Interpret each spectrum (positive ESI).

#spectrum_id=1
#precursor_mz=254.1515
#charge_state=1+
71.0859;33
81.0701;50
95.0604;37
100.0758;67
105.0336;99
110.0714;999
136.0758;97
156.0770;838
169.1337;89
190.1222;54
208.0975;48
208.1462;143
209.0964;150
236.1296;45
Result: C12H19N3O3, [M+H]+, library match (level 2). SMILES CCCCCC(=O)NC(Cc1c[nH]cn1)C(=O)O. Eluted at 1.5 min.
Peaks:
- 71.0859 C5H11+ from *CCCCC
- 81.0701 C6H9+
- 95.0604 C5H7N2+
- 100.0758 C5H10NO+
- 105.0336 C7H5O+
- 110.0714 C5H8N3+ histidine immonium
- 136.0758 C8H10NO+
- 156.0770 C6H10N3O2+ from *NC(Cc1c[nH]cn1)C(=O)O
- 169.1337 C9H17N2O+
- 208.0975 C11H14NO3+

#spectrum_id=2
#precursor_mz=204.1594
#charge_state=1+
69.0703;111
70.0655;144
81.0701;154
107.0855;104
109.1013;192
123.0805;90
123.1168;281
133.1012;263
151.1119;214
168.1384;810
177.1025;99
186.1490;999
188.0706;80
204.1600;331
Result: Composition C10H22NO3+; not identified further. Confidence 1.00. Eluted at 1.6 min.
Peaks:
- 69.0703 C5H9+
- 70.0655 C4H8N+
- 81.0701 C6H9+
- 107.0855 C8H11+
- 109.1013 C8H13+
- 123.0805 C8H11O+
- 123.1168 C9H15+
- 151.1119 C10H15O+
- 168.1384 C10H18NO+
- 186.1490 C10H20NO2+
- 204.1600 C10H22NO3+ precursor

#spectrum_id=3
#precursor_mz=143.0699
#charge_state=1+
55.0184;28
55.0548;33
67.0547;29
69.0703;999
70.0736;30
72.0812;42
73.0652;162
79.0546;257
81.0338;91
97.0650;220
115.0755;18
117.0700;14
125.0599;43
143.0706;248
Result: Composition C7H11O3+; not identified further. Confidence 1.00. Eluted at 1.6 min.
Peaks:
- 69.0703 C5H9+
- 73.0652 C4H9O+
- 79.0546 C6H7+
- 81.0338 C5H5O+
- 97.0650 C6H9O+
- 125.0599 C7H9O2+
- 143.0706 C7H11O3+ precursor

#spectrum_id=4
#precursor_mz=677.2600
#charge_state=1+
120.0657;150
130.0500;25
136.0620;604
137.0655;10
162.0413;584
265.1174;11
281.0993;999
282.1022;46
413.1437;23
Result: Unknown. Eluted at 1.6 min.

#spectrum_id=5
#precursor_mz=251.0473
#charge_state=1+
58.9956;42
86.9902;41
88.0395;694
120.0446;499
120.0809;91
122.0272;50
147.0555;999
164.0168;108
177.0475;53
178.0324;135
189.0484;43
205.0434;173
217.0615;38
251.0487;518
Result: Ion C11H11N2O3S+, likely [M+H]+ of C11H10N2O3S; structure open. Confidence 0.96. Eluted at 1.7 min.
Peaks:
- 58.9956 C2H3S+
- 86.9902 C3H3OS+
- 88.0395 C3H6NO2+
- 120.0446 C7H6NO+
- 120.0809 C8H10N+
- 147.0555 C8H7N2O+
- 164.0168 C8H6NOS+
- 177.0475 C9H9N2S+
- 178.0324 C9H8NOS+
- 189.0484 C10H9N2S+
- 205.0434 C10H9N2OS+
- 251.0487 C11H11N2O3S+ precursor
Possible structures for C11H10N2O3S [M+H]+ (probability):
- O=C(O)C1CSC2(N1)C(=O)Nc1ccccc12 0.26
- O=C(O)C1CSC2Nc3ccccc3C(=O)N21 (in silico) 0.09
- other 0.65

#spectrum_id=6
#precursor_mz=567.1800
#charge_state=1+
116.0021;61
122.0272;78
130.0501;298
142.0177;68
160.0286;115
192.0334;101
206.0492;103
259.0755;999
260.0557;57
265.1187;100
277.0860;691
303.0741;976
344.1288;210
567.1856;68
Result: Not annotated. Eluted at 1.7 min.

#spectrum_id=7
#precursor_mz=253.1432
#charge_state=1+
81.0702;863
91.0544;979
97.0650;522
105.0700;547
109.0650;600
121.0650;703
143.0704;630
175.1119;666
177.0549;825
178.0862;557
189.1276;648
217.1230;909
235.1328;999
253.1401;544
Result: No confident match or formula. Eluted at 1.8 min.

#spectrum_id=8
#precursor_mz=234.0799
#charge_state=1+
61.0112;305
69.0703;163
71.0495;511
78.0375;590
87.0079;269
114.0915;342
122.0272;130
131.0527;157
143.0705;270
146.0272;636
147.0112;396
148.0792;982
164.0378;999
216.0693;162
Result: Ion C9H16NO4S+, likely [M+H]+ of C9H15NO4S; structure open. Likely class: Fatty Acyls. Confidence 0.94. Eluted at 1.8 min.
Peaks:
- 61.0112 C2H5S+
- 69.0703 C5H9+
- 71.0495 C4H7O+
- 78.0375 C2H8NS+
- 87.0079 C3H3O3+
- 114.0915 C6H12NO+
- 122.0272 C3H8NO2S+
- 131.0527 C6H11OS+
- 143.0705 C7H11O3+
- 146.0272 C5H8NO2S+
- 147.0112 C5H7O3S+
- 148.0792 C6H14NOS+
- 164.0378 C5H10NO3S+
- 216.0693 C9H14NO3S+
Possible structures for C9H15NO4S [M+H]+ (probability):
- CC(C)C(=O)NCCSC(=O)CC(=O)O 0.26
- CCCC(=O)NCCSC(=O)CC(=O)O (in silico) 0.03
- other 0.71

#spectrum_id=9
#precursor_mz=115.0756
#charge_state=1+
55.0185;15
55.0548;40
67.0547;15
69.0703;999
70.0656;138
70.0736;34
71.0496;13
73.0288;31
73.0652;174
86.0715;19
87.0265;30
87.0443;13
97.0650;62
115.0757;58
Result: [M+H]+ of Gamma-Caprolactone (C6H10O2); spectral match. CCC1CCC(=O)O1. Belongs to Lactones. Eluted at 1.8 min.
Peaks:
- 55.0548 C4H7+
- 67.0547 C5H7+
- 69.0703 C5H9+
- 73.0652 C4H9O+
- 97.0650 C6H9O+
- 115.0757 C6H11O2+ precursor

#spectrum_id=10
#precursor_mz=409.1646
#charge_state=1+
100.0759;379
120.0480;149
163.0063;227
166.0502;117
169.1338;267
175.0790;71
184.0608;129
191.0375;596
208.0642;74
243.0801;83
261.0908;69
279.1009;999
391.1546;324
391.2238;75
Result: Ion C16H29N2O8S+, likely [M+H]+ of C16H28N2O8S; structure open. Confidence 0.95. Eluted at 1.8 min.
Peaks:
- 100.0759 C5H10NO+
- 120.0480 C4H10NOS+
- 163.0063 C5H7O4S+
- 166.0502 C8H8NO3+
- 169.1338 C9H17N2O+
- 175.0790 C8H15O2S+
- 184.0608 C8H10NO4+
- 191.0375 C7H11O4S+
- 208.0642 C7H14NO4S+
- 243.0801 C10H15N2O3S+
- 261.0908 C10H17N2O4S+
- 279.1009 C10H19N2O5S+
- 391.1546 C16H27N2O7S+

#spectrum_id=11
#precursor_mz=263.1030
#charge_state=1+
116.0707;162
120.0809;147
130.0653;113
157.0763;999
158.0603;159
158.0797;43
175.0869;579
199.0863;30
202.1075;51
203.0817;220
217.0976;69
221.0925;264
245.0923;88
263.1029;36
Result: Ion C13H15N2O4+, likely [M+H]+ of C13H14N2O4; structure open. Likely class: Indoles and derivatives. Confidence 0.99. Eluted at 1.8 min.
Peaks:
- 116.0707 C5H10NO2+
- 120.0809 C8H10N+
- 130.0653 C9H8N+
- 157.0763 C10H9N2+
- 158.0603 C10H8NO+
- 175.0869 C10H11N2O+
- 203.0817 C11H11N2O2+
- 217.0976 C12H13N2O2+
- 221.0925 C11H13N2O3+
- 245.0923 C13H13N2O3+
- 263.1029 C13H15N2O4+ precursor
Possible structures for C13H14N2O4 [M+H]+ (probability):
- CC(=O)N1C(C(=O)O)CC2(O)c3ccccc3NC12 0.40
- 2-acetamido-3-(2-oxo-1,3-dihydroindol-3-yl)propanoic acid, CC(=O)NC(CC1C(=O)Nc2ccccc21)C(=O)O 0.16
- other 0.44

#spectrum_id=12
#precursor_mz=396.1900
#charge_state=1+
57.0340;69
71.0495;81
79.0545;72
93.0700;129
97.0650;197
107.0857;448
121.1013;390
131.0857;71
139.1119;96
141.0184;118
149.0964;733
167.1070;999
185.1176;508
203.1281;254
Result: Ion C16H30NO10+, likely [M+NH4]+ of C16H26O10; structure open. Confidence 0.99. Eluted at 2.0 min.
Peaks:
- 57.0340 C3H5O+
- 71.0495 C4H7O+
- 79.0545 C6H7+
- 93.0700 C7H9+
- 97.0650 C6H9O+
- 107.0857 C8H11+
- 131.0857 C10H11+
- 139.1119 C9H15O+
- 141.0184 C6H5O4+
- 149.0964 C10H13O+
- 167.1070 C10H15O2+
- 185.1176 C10H17O3+
- 203.1281 C10H19O4+

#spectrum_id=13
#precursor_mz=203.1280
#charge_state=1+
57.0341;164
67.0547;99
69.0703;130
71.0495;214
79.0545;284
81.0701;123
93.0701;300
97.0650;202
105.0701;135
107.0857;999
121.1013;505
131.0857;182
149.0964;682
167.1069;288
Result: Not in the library, but it fragments like 10-Hydroxydecanoic acid (O=C(O)CCCCCCCCCO) offset by +13.9793 = +O -H2. Ion C10H19O4+, neutral C10H18O4. The link is tentative. Possibly an in-source product of scan 12. Eluted at 2.1 min.
Peaks:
- 57.0341 C3H5O+
- 67.0547 C5H7+
- 69.0703 C5H9+
- 71.0495 C4H7O+
- 79.0545 C6H7+
- 81.0701 C6H9+
- 93.0701 C7H9+
- 97.0650 C6H9O+
- 107.0857 C8H11+
- 149.0964 C10H13O+
- 167.1069 C10H15O2+

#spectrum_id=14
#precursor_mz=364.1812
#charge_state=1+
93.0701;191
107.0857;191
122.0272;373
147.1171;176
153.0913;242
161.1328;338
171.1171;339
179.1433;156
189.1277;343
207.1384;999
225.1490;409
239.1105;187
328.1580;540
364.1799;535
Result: Ion C16H30NO6S+, likely [M+H]+ of C16H29NO6S; structure open. Confidence 0.95. Eluted at 2.1 min.
Peaks:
- 93.0701 C7H9+
- 107.0857 C8H11+
- 122.0272 C3H8NO2S+
- 147.1171 C11H15+
- 153.0913 C9H13O2+
- 161.1328 C12H17+
- 171.1171 C13H15+
- 179.1433 C12H19O+
- 189.1277 C13H17O+
- 207.1384 C13H19O2+
- 225.1490 C13H21O3+
- 239.1105 C13H19O2S+
- 328.1580 C16H26NO4S+
- 364.1799 C16H30NO6S+ precursor

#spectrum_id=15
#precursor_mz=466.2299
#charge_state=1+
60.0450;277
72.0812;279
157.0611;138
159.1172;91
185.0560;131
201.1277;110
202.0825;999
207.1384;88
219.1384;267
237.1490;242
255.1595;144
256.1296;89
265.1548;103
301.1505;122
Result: Ion C21H32N5O7+, likely [M+H]+ of C21H31N5O7; structure open. Likely class: Polypeptides. Confidence 0.99. Eluted at 2.1 min.
Peaks:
- 60.0450 C2H6NO+
- 72.0812 C4H10N+
- 157.0611 C6H9N2O3+
- 159.1172 C12H15+
- 185.0560 C7H9N2O4+
- 201.1277 C14H17O+
- 202.0825 C7H12N3O4+
- 207.1384 C13H19O2+
- 219.1384 C14H19O2+
- 237.1490 C14H21O3+
- 256.1296 C11H18N3O4+
- 265.1548 C14H21N2O3+
- 301.1505 C12H21N4O5+
Possible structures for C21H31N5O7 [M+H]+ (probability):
- CC(C)C(NC(=O)C(CC(N)=O)NC(=O)C(N)CO)C(=O)NC(Cc1ccccc1)C(=O)O (in silico) 0.18
- other 0.82

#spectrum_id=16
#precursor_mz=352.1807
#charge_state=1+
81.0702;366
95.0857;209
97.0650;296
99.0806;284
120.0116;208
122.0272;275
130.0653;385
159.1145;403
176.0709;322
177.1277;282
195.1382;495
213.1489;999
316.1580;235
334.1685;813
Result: Ion C15H30NO6S+, likely [M+H]+ of C15H29NO6S; structure open. Likely class: Carboxylic acids and derivatives. Confidence 0.92. Eluted at 2.2 min.
Peaks:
- 81.0702 C6H9+
- 95.0857 C7H11+
- 97.0650 C6H9O+
- 99.0806 C6H11O+
- 120.0116 C3H6NO2S+
- 122.0272 C3H8NO2S+
- 130.0653 C9H8N+
- 176.0709 C10H10NO2+
- 177.1277 C12H17O+
- 195.1382 C12H19O2+
- 213.1489 C12H21O3+
- 316.1580 C15H26NO4S+
- 334.1685 C15H28NO5S+

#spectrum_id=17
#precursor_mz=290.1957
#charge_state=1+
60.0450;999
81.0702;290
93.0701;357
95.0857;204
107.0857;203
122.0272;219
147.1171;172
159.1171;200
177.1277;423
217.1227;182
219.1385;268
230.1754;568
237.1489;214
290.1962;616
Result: Composition C14H28NO5+; not identified further. Confidence 0.96. Eluted at 2.3 min.
Peaks:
- 60.0450 C2H6NO+
- 81.0702 C6H9+
- 93.0701 C7H9+
- 95.0857 C7H11+
- 107.0857 C8H11+
- 147.1171 C11H15+
- 159.1171 C12H15+
- 177.1277 C12H17O+
- 219.1385 C14H19O2+
- 230.1754 C12H24NO3+
- 237.1489 C14H21O3+
- 290.1962 C14H28NO5+ precursor

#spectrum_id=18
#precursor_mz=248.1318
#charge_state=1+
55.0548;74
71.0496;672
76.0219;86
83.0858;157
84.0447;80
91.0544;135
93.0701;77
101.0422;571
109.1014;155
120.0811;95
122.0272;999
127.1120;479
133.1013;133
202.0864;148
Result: Ion C11H22NO3S+, likely [M+H]+ of C11H21NO3S; structure open. Likely class: Carboxylic acids and derivatives. Confidence 0.90. Eluted at 2.3 min.
Peaks:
- 55.0548 C4H7+
- 71.0496 C4H7O+
- 76.0219 C2H6NS+
- 83.0858 C6H11+
- 84.0447 C4H6NO+
- 91.0544 C7H7+
- 93.0701 C7H9+
- 101.0422 C5H9S+
- 109.1014 C8H13+
- 120.0811 C8H10N+
- 122.0272 C3H8NO2S+
- 127.1120 C8H15O+

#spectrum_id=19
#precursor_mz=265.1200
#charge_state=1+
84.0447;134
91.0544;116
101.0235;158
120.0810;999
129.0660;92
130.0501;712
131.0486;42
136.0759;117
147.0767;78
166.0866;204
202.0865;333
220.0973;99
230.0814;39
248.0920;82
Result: Ion C13H17N2O4+, likely [M+H]+ of C13H16N2O4; structure open. Confidence 0.71. Eluted at 2.3 min.
Peaks:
- 84.0447 C4H6NO+
- 91.0544 C7H7+
- 101.0235 C4H5O3+
- 120.0810 C8H10N+
- 129.0660 C5H9N2O2+
- 130.0501 C5H8NO3+
- 131.0486 C9H7O+
- 136.0759 C8H10NO+
- 147.0767 C5H11N2O3+
- 166.0866 C9H12NO2+
- 202.0865 C12H12NO2+
- 220.0973 C12H14NO3+
- 248.0920 C13H14NO4+

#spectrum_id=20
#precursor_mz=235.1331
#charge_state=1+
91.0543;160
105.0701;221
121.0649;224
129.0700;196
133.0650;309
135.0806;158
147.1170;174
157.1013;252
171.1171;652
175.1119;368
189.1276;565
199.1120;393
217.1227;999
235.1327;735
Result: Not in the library, but it fragments like parthenolide (C=C1C(=O)OC2C1CCC(C)=CCCC1(C)OC21) offset by -14.0157 = -CH2. So [M+H]+ of C14H18O3. Suggests one CH2 fewer (demethylated form or lower homolog). The scaffold is a hypothesis. Eluted at 2.4 min.
Peaks:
- 91.0543 C7H7+
- 105.0701 C8H9+
- 121.0649 C8H9O+
- 129.0700 C10H9+
- 133.0650 C9H9O+
- 147.1170 C11H15+
- 157.1013 C12H13+
- 171.1171 C13H15+
- 175.1119 C12H15O+
- 189.1276 C13H17O+
- 199.1120 C14H15O+
- 217.1227 C14H17O2+
- 235.1327 C14H19O3+ precursor

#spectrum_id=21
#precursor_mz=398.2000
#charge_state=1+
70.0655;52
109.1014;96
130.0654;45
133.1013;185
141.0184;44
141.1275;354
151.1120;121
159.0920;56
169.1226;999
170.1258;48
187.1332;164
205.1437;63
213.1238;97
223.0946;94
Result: Ion C16H32NO10+, likely [M+NH4]+ of C16H28O10; structure open. Confidence 0.97. Eluted at 2.4 min.
Peaks:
- 109.1014 C8H13+
- 141.0184 C6H5O4+
- 141.1275 C9H17O+
- 151.1120 C10H15O+
- 169.1226 C10H17O2+
- 187.1332 C10H19O3+
- 205.1437 C10H21O4+

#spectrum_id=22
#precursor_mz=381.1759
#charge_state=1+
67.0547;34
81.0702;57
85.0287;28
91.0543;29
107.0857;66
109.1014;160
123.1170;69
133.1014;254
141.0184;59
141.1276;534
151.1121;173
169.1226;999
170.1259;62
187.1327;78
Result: Ion C16H29O10+, likely [M+H]+ of C16H28O10; structure open. Confidence 0.98. Eluted at 2.4 min.
Peaks:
- 81.0702 C6H9+
- 107.0857 C8H11+
- 109.1014 C8H13+
- 123.1170 C9H15+
- 141.0184 C6H5O4+
- 141.1276 C9H17O+
- 151.1121 C10H15O+
- 169.1226 C10H17O2+
- 187.1327 C10H19O3+

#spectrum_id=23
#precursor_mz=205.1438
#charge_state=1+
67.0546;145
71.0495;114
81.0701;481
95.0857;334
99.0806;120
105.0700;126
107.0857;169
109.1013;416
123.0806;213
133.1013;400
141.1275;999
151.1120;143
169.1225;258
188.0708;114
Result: Ion C10H21O4+, likely [M+H]+ of C10H20O4; structure open. Confidence 0.99. Eluted at 2.4 min.
Peaks:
- 67.0546 C5H7+
- 71.0495 C4H7O+
- 81.0701 C6H9+
- 95.0857 C7H11+
- 99.0806 C6H11O+
- 105.0700 C8H9+
- 107.0857 C8H11+
- 109.1013 C8H13+
- 123.0806 C8H11O+
- 141.1275 C9H17O+
- 151.1120 C10H15O+
- 169.1225 C10H17O2+

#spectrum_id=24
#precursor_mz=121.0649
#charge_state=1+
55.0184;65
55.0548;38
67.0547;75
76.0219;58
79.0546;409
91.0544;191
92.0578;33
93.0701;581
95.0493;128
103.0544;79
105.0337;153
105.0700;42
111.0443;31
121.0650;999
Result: Composition C8H9O+; not identified further. Likely class: Benzene and substituted derivatives. Confidence 1.00. Eluted at 2.5 min.
Peaks:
- 55.0184 C3H3O+
- 55.0548 C4H7+
- 67.0547 C5H7+
- 79.0546 C6H7+
- 91.0544 C7H7+
- 93.0701 C7H9+
- 95.0493 C6H7O+
- 103.0544 C8H7+
- 105.0337 C7H5O+
- 121.0650 C8H9O+ precursor

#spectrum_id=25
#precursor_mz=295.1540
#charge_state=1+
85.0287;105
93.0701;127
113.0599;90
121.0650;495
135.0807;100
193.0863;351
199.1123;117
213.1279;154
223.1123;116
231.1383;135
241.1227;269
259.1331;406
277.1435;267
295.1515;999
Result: No annotation. Eluted at 2.5 min.

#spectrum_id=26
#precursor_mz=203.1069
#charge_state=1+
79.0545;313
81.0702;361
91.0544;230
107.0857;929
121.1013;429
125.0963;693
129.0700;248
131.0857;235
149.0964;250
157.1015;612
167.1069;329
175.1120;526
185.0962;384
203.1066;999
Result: Composition C13H15O2+; not identified further. May be an in-source fragment. Confidence 0.98. Eluted at 2.5 min.
Peaks:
- 79.0545 C6H7+
- 81.0702 C6H9+
- 91.0544 C7H7+
- 107.0857 C8H11+
- 129.0700 C10H9+
- 131.0857 C10H11+
- 149.0964 C10H13O+
- 157.1015 C12H13+
- 175.1120 C12H15O+
- 185.0962 C13H13O+
- 203.1066 C13H15O2+ precursor

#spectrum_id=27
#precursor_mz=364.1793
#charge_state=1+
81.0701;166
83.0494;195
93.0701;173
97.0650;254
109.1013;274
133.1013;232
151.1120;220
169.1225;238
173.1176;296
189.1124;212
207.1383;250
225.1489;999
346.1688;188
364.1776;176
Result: Ion C16H30NO6S+, likely [M+H]+ of C16H29NO6S; structure open. Confidence 0.94. Eluted at 2.5 min.
Peaks:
- 81.0701 C6H9+
- 83.0494 C5H7O+
- 93.0701 C7H9+
- 97.0650 C6H9O+
- 109.1013 C8H13+
- 151.1120 C10H15O+
- 169.1225 C10H17O2+
- 173.1176 C9H17O3+
- 189.1124 C9H17O4+
- 207.1383 C13H19O2+
- 225.1489 C13H21O3+
- 346.1688 C16H28NO5S+
- 364.1776 C16H30NO6S+ precursor

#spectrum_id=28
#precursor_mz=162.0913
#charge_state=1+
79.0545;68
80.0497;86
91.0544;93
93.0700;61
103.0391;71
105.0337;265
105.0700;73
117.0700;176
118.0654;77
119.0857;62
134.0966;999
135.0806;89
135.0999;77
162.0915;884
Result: Composition C10H12NO+; not identified further. Confidence 1.00. Eluted at 2.5 min.
Peaks:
- 79.0545 C6H7+
- 80.0497 C5H6N+
- 91.0544 C7H7+
- 93.0700 C7H9+
- 105.0337 C7H5O+
- 105.0700 C8H9+
- 117.0700 C9H9+
- 118.0654 C8H8N+
- 119.0857 C9H11+
- 134.0966 C9H12N+
- 135.0806 C9H11O+
- 162.0915 C10H12NO+ precursor

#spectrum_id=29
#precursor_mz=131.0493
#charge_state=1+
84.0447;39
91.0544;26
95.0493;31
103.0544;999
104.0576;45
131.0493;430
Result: Composition C9H7O+; not identified further. Confidence 1.00. Eluted at 2.6 min.
Peaks:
- 103.0544 C8H7+
- 131.0493 C9H7O+ precursor
Possible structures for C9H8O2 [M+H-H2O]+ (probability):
- Cinnamic acid, O=C(O)C=Cc1ccccc1 0.30
- other 0.70

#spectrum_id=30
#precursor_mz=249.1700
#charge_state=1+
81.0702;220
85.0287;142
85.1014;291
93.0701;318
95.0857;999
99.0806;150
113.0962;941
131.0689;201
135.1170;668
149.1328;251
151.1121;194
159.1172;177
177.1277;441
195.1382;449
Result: Ion C12H25O5+, likely [M+H]+ of C12H24O5; structure open. Confidence 0.99. Eluted at 2.6 min.
Peaks:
- 81.0702 C6H9+
- 85.0287 C4H5O2+
- 85.1014 C6H13+
- 93.0701 C7H9+
- 95.0857 C7H11+
- 99.0806 C6H11O+
- 113.0962 C7H13O+
- 135.1170 C10H15+
- 149.1328 C11H17+
- 151.1121 C10H15O+
- 159.1172 C12H15+
- 177.1277 C12H17O+
- 195.1382 C12H19O2+

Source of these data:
Organism or sample type: Homo sapiens
MS platform: Q Exactive
Study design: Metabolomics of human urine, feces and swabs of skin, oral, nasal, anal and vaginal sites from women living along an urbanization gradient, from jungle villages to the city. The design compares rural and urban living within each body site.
Sample: method: C18 positive ESI, Q Exactive; clinical group: healthy; material: urine; extract: methanol
Project: Amerindians UrbanizationGradient
Repository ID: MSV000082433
